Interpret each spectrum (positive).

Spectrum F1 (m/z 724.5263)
91.0495: 5; 123.1119: 4; 266.2778: 6; 269.2288: 5; 361.2714: 100 [C23H37O3+]; 362.2727: 40; 363.2815: 5; 364.2560: 65; 365.2618: 7; 484.2751: 11; 485.2903: 5; 583.5045: 26 [C39H67O3+]; 584.5010: 11 [C38H66NO3+]
Assignment: C41H75NO7P+; most likely C41H74NO7P as [M+H]+. No structure assigned. Class: Glycerophospholipids. Elutes at 24.1 min.

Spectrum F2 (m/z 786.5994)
93.0739: 4; 124.9970: 39; 184.0721: 22 [C5H15NO4P+]; 478.3078: 7; 502.3409: 8; 503.3080: 5 [C26H48O7P+]; 528.4105: 4 [C30H59NO4P+]; 548.3024: 6; 606.5838: 4; 732.8947: 4; 756.7829: 4; 780.5609: 4; 780.7731: 4; 786.5919: 100 [C44H85NO8P+ precursor]
Assignment: Level 3: PC 36:2 | C44H84NO8P | [M+H]+. Elutes at 24.2 min.

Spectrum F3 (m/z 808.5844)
98.9817: 2; 104.1041: 3; 124.9961: 17; 184.0728: 19 [C5H15NO4P+]; 185.0815: 1 [C9H13O4+]; 264.2653: 4 [C18H34N+]; 282.2739: 2; 612.6034: 1 [C42H78NO+]; 627.5266: 2; 630.6175: 4 [C42H80NO2+]; 631.6052: 2 [C42H79O3+]; 792.6752: 6; 793.6658: 4; 808.5797: 100 [C46H83NO8P+ precursor]
Assignment: Lipid: PC 38:5 (C46H82NO8P, [M+H]+). Elutes at 23.6 min.

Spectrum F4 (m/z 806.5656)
124.9943: 45; 184.0743: 100; 291.2200: 37; 470.3427: 35; 493.3428: 57 [C29H50O4P+]; 528.3564: 49; 644.4398: 42 [C38H63NO5P+]; 650.4242: 51; 651.4301: 57 [C37H64O7P+]; 652.4238: 35; 691.4612: 32 [C40H68O7P+]; 702.5074: 66; 760.5366: 58; 806.5720: 83 [C46H81NO8P+ precursor]
Assignment: phosphatidylcholine; PC 38:6; C46H80NO8P; [M+H]+. Elutes at 24.5 min.

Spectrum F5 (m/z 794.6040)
98.9787: 2; 104.1068: 4 [C5H14NO+]; 109.0943: 1; 115.0712: 2; 124.9980: 8 [C2H6O4P+]; 184.0743: 12; 185.0786: 2; 328.7723: 1; 342.7474: 1; 653.5682: 2; 654.5439: 2; 655.5588: 8; 656.5552: 2; 794.5978: 100 [C46H85NO7P+ precursor]
Assignment: ether phosphatidylcholine; PC O-38:5; C46H84NO7P; [M+H]+. Elutes at 24.0 min.

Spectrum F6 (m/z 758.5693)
98.9803: 1; 104.1056: 2 [C5H14NO+]; 124.9988: 5 [C2H6O4P+]; 184.0724: 4 [C5H15NO4P+]; 320.3397: 1; 496.3455: 1; 715.5230: 1 [C40H76O8P+]; 726.4370: 1; 754.5240: 1; 755.9312: 1; 756.5467: 3; 756.7556: 1; 758.5660: 100 [C42H81NO8P+ precursor]
Assignment: Fragments are those of a phosphatidylcholine. Mass fits PC 34:2, C42H80NO8P, as [M+H]+. Elutes at 25.7 min.

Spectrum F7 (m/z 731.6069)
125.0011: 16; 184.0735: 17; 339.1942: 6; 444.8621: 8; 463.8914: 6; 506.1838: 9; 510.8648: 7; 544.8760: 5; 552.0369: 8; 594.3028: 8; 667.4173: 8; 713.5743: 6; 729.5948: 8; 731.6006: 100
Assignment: Lipid: SM 36:1;O2 (C41H83N2O6P, [M+H]+). Only the total of carbons and double bonds is known. Elutes at 29.1 min.

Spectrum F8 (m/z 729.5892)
104.1063: 7 [C5H14NO+]; 124.9974: 30 [C4HN2O3+]; 184.0740: 29; 337.2640: 8; 339.2961: 5 [C20H39N2O2+]; 392.2876: 9; 587.5141: 6 [C35H72O4P+]; 588.5455: 5 [C35H75NO3P+]; 711.5601: 4; 712.5563: 8 [C41H79NO6P+]; 726.5007: 4; 727.4854: 10; 728.0538: 4; 729.5900: 100 [C41H82N2O6P+ precursor]
Assignment: [M+H]+ of SM 36:2;O2, C41H81N2O6P (rule-based lipid annotation). Only the total of carbons and double bonds is known. Elutes at 23.4 min.

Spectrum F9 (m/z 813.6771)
98.9803: 17; 104.1078: 12 [C5H14NO+]; 124.9932: 23; 184.0703: 24; 341.3032: 6 [C21H41O3+]; 388.0218: 4; 575.5000: 17; 628.5354: 15; 629.5601: 7 [C38H78O4P+]; 756.5499: 10; 758.5601: 6; 769.4056: 4; 802.5222: 5; 813.6801: 100 [C47H94N2O6P+ precursor]
Assignment: Fragments are those of a sphingomyelin. Mass fits SM 42:2;O2, C47H93N2O6P, as [M+H]+. Elutes at 23.8 min.

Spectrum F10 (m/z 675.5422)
104.1026: 27; 124.9967: 34 [C4HN2O3+]; 184.0728: 32 [C5H15NO4P+]; 280.2729: 5; 328.7344: 5; 459.2690: 7; 535.4276: 14; 536.4632: 7; 613.3283: 7; 658.5300: 14; 659.4109: 10; 660.4111: 12; 661.4285: 19; 675.5389: 100 [C37H76N2O6P+ precursor]
Assignment: Lipid: SM 32:1;O2 (C37H75N2O6P, [M+H]+). Sum composition; the individual chains are not resolved. Elutes at 24.7 min.

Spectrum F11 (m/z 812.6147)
97.0535: 5; 104.1022: 8; 124.9988: 7 [C2H6O4P+]; 184.0741: 13; 283.2552: 6; 408.9810: 5; 621.2587: 5; 628.5384: 7; 630.5320: 5; 655.4461: 5; 696.9479: 6; 758.5689: 25 [C42H81NO8P+]; 791.0425: 6; 812.6197: 100 [C46H87NO8P+ precursor]
Assignment: Fragments are those of a phosphatidylcholine. Mass fits PC 38:3, C46H86NO8P, as [M+H]+. Elutes at 24.9 min.

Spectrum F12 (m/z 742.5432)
124.9938: 5; 184.0729: 7 [C5H15NO4P+]; 601.5159: 100 [C39H69O4+]; 602.5181: 50; 603.5323: 24 [C39H71O4+]; 604.5338: 12; 740.5418: 4; 742.5470: 38
Assignment: Composition C41H77NO8P+; not identified further. Class: Glycerophospholipids. Elutes at 24.0 min.

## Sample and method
Organism: Homo sapiens
MS platform: micrOTOF-Q II
Study design: Hospitalized patients with moderate or severe COVID-19 were enrolled in a randomized trial of chloroquine plus placebo versus chloroquine plus colchicine. Blood samples were profiled by LC-MS metabolomics to describe the clinical profile and systemic inflammation.
Extract: acetonitrile-methanol (1:1)
Clinical group: COVID-19 (SARS-CoV-2), hospitalized
Material: blood
Method: reverse phase C18, ESI positive, micrOTOF-Q II
Data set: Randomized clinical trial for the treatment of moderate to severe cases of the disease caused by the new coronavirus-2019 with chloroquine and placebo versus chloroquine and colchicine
